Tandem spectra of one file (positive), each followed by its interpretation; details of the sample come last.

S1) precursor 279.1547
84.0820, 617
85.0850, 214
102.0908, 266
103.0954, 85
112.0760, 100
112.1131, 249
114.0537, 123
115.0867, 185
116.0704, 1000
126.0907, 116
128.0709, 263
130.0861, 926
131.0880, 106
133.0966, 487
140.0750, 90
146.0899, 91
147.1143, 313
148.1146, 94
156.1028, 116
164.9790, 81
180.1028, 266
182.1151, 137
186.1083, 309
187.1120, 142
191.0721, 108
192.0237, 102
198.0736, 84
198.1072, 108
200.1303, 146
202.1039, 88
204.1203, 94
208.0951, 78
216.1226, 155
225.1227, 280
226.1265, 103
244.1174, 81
Ion C11H23N2O6+, likely [M+H]+ of C11H22N2O6; structure open. Class: Carboxylic acids and derivatives. RT = 0.2 min.
Possible structures for C11H22N2O6 [M+H]+ (probability): NC(CCCCNCC(=O)C(O)C(O)CO)C(=O)O (0.33) | NC(CCCCNCC1(O)OCC(O)C1O)C(=O)O (0.26) | not listed (0.41)

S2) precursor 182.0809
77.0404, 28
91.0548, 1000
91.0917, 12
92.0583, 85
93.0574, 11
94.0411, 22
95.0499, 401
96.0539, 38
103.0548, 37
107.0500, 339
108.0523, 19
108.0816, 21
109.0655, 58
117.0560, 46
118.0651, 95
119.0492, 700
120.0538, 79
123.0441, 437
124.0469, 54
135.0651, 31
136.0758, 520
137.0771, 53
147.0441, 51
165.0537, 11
Tyrosine, C9H11NO3, [M+H]+, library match (level 2). SMILES NC(Cc1ccc(O)cc1)C(=O)O. Compound class: Organic acids and derivatives > Carboxylic acids and derivatives. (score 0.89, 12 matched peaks). RT = 0.3 min

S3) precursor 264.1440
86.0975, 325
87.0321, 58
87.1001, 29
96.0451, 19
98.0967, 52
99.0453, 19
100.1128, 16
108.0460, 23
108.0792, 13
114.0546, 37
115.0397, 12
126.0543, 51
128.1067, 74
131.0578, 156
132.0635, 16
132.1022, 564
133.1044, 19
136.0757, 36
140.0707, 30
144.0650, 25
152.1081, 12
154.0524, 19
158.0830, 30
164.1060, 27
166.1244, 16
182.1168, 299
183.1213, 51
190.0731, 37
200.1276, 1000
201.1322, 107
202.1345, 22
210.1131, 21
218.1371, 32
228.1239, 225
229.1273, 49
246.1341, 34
Ion C11H22NO6+, likely [M+H]+ of C11H21NO6; structure open. Class: Carboxylic acids and derivatives. RT = 0.4 min.
Possible structures for C11H21NO6 [M+H]+ (probability): CC(C)CC(NCC(=O)C(O)C(O)CO)C(=O)O (0.19) | CC(C)CC(NCC1(O)OCC(O)C1O)C(=O)O (in silico) (0.16) | not listed (0.65)

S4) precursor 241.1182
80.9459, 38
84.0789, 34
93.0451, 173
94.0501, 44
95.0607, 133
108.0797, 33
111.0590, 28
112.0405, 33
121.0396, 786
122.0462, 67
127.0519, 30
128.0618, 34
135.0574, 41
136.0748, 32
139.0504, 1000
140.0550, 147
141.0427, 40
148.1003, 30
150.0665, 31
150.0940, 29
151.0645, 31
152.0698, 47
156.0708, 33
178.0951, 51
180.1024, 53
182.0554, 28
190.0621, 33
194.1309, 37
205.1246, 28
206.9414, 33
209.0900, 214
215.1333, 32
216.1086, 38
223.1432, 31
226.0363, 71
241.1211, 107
Ion C11H17N2O4+, likely [M+H]+ of C11H16N2O4; structure open. RT = 0.5 min

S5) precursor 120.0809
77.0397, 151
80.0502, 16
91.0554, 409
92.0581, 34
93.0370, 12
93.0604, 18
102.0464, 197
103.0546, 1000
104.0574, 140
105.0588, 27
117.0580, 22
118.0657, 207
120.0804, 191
Composition C8H10N+; not identified further. RT = 0.5 min

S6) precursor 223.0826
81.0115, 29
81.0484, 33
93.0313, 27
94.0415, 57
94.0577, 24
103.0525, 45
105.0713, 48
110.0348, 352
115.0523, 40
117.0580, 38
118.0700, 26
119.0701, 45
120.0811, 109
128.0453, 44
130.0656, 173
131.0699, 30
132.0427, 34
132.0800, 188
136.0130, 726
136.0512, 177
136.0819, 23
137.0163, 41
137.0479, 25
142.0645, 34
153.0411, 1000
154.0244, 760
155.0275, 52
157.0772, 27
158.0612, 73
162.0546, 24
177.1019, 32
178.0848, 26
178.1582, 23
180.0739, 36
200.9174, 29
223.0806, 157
Ion C9H11N4O3+, likely [M+H]+ of C9H10N4O3; structure open. Class: Imidazopyrimidines. RT = 0.5 min

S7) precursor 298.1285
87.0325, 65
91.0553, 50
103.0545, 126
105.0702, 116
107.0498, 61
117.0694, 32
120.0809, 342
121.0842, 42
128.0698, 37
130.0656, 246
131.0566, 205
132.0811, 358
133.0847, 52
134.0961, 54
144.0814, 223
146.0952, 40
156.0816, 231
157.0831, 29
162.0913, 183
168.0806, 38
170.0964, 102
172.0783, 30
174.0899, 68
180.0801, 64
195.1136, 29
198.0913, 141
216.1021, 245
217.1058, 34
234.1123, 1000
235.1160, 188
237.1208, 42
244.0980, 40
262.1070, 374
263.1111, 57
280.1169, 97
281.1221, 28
Ion C14H20NO6+, likely [M+H]+ of C14H19NO6; structure open. Class: Carboxylic acids and derivatives. RT = 0.5 min.
Possible structures for C14H19NO6 [M+H]+ (probability): O=C(O)C(Cc1ccccc1)NCC1(O)OCC(O)C1O (0.28) | O=CC(NC(Cc1ccccc1)C(=O)O)C(O)C(O)CO (in silico) (0.05) | O=C(O)C(Cc1ccccc1)N=CC(O)C(O)C(O)CO (in silico) (0.03) | not listed (0.64)

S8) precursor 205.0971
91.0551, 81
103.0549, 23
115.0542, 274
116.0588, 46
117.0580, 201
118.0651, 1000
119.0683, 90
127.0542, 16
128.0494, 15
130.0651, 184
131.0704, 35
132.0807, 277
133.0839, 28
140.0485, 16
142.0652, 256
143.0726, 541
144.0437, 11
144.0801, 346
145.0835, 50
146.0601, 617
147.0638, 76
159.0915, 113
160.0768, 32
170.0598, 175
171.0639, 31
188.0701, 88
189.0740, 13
[M+H]+, C11H12N2O2, NC(Cc1c[nH]c2ccccc12)C(=O)O, Tryptophan [level 2] No standard was run, so an isomer is possible. Compound class: Organoheterocyclic compounds / Indoles and derivatives. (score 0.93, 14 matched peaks). RT = 0.8 min

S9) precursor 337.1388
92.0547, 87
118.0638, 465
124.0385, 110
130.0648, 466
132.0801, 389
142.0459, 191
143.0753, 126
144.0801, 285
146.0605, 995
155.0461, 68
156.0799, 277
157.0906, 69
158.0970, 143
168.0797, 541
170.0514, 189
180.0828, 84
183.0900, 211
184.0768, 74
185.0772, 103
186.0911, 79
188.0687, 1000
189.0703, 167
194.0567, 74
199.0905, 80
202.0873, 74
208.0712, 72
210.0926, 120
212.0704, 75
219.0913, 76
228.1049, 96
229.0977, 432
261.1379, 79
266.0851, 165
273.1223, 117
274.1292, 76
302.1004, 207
Ion C16H21N2O6+, likely [M+H]+ of C16H20N2O6; structure open. RT = 0.9 min

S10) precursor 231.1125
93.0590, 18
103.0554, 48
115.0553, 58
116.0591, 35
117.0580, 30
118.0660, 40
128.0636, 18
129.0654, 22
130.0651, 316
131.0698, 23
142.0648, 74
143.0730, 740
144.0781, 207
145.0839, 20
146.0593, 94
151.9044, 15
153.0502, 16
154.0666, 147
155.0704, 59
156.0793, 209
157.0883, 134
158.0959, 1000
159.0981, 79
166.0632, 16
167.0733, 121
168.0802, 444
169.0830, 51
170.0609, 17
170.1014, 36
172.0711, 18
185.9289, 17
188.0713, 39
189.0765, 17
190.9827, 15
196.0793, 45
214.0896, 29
Putatively Tetrahydroharman-3-carboxylic acid (C13H14N2O2, [M+H]+): CC1NC(C(=O)O)Cc2c1[nH]c1ccccc21. Compound class: Harmala alkaloids. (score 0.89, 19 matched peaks). RT = 1.7 min

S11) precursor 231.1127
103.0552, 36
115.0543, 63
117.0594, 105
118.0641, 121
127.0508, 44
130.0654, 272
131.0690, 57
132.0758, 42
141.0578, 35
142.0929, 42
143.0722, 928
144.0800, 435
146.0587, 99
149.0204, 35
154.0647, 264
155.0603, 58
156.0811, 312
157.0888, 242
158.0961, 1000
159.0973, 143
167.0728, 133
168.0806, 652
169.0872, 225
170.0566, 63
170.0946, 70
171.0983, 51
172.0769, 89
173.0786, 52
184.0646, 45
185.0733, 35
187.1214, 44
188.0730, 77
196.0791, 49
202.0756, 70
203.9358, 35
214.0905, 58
[M+H]+ of C13H14N2O2: Tetrahydroharman-3-carboxylic acid, CC1NC(C(=O)O)Cc2c1[nH]c1ccccc21, or an isomer much like it. Class: Harmala alkaloids. RT = 2.2 min.
Possible structures for C13H14N2O2 [M+H]+ (probability): Tetrahydroharman-3-carboxylic acid, CC1NC(C(=O)O)Cc2c1[nH]c1ccccc21 (0.36) | CC1c2c([nH]c3ccccc23)CNC1C(=O)O (0.04) | not listed (0.60)

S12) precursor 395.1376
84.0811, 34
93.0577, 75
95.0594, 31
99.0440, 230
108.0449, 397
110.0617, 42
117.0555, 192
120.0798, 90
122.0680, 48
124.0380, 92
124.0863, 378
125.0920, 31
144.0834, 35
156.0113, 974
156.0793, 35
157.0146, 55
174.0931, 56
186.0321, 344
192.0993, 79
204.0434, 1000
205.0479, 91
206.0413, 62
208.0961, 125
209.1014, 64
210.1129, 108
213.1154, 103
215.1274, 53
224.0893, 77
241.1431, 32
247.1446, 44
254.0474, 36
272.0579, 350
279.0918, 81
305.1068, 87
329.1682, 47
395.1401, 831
Ion C17H23N4O5S+, likely [M+H]+ of C17H22N4O5S; structure open. Class: Benzene and substituted derivatives. RT = 2.7 min.
Possible structures for C17H22N4O5S [M+H]+ (probability): Cc1cc(C)nc(NS(=O)(=O)c2ccc(NC3CC(O)C(CO)O3)cc2)n1 (in silico) (0.17) | not listed (0.83)

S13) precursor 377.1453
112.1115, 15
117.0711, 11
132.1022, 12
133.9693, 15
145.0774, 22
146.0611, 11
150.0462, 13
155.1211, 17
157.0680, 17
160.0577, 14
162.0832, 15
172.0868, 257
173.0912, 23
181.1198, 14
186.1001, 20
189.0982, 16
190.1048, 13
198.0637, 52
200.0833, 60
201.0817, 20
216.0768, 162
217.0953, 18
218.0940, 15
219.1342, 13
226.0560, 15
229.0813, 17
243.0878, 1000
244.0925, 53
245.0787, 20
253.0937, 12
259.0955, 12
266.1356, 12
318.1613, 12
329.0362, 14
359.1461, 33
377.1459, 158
[M+H]+ of C17H20N4O6. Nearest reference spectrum Riboflavin, n1c(O)c2nc3cc(C)c(C)cc3n(CC(O)C(O)C(O)CO)c-2nc1=O; the fit is partial, so an isomer is as likely. Belongs to Pteridines and derivatives. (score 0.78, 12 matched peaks). RT = 2.8 min

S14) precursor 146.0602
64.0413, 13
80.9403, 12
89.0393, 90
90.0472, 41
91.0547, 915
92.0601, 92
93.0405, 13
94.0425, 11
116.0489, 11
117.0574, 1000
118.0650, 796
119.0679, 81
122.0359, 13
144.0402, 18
Composition C9H8NO+; not identified further. RT = 3.1 min

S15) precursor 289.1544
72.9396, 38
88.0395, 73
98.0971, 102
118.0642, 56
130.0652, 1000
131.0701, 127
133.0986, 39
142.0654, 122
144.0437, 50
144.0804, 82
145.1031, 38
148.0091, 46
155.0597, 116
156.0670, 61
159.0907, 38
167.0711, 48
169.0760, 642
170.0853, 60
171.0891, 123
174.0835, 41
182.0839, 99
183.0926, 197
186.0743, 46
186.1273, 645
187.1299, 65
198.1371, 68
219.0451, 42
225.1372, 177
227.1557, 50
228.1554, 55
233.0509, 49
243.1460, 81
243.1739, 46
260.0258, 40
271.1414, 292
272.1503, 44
Ion C16H21N2O3+, likely [M+H]+ of C16H20N2O3; structure open. Class: Carboxylic acids and derivatives. RT = 3.4 min

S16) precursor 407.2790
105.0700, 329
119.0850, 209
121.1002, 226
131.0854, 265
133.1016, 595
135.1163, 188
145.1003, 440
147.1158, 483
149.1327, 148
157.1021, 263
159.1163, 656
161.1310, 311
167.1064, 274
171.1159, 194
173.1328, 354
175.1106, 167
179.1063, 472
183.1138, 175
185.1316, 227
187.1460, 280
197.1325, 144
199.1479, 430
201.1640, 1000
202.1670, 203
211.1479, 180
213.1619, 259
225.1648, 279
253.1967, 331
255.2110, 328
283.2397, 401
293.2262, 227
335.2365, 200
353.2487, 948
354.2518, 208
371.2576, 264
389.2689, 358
Ion C24H39O5+, likely [M+H]+ of C24H38O5; structure open. Class: Steroids and steroid derivatives. RT = 4.3 min

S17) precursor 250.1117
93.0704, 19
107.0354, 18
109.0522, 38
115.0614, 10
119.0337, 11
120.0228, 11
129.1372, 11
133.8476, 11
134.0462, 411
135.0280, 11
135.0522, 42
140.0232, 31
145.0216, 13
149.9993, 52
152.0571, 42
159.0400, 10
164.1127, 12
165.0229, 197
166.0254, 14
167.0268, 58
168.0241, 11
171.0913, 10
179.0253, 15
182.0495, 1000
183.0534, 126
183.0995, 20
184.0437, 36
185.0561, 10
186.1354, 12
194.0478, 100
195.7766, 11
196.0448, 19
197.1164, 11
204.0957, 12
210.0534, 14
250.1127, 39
Ion C11H16N5S+, likely [M+H]+ of C11H15N5S; structure open. Class: Imidazopyrimidines. RT = 4.5 min.
Possible structures for C11H15N5S [M+H]+ (probability): N-(3-methylbut-2-enyl)-2-methylsulfanyl-7H-purin-6-amine, CSc1nc(NCC=C(C)C)c2[nH]cnc2n1 (0.34) | not listed (0.66)

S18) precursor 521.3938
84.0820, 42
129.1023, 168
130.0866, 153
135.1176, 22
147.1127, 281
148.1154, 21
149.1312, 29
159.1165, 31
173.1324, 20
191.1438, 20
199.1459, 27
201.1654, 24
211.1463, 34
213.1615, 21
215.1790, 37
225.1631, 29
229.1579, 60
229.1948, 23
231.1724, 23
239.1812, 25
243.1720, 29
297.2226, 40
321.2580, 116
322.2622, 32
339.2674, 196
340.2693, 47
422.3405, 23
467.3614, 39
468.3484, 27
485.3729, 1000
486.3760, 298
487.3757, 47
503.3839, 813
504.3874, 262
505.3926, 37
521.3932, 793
Level 2: Lys-DCA | C30H52N2O5 | [M+H]+ | CC(CCC(=O)NC(CCCCN)C(=O)O)C1CCC2C3CCC4CC(O)CCC4(C)C3CC(O)C12C Alternative with the same formula: Lys-CDCA (CC(CCC(=O)NC(CCCCN)C(=O)O)C1CCC2C3C(O)CC4CC(O)CCC4(C)C3CCC12C). RT = 4.7 min

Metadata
Sample origin: Mus musculus
MS platform: impact
Material: caecum tissue
Method: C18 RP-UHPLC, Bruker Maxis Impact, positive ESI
Health: healthy
Extract: methanol-water (1:1)
Project: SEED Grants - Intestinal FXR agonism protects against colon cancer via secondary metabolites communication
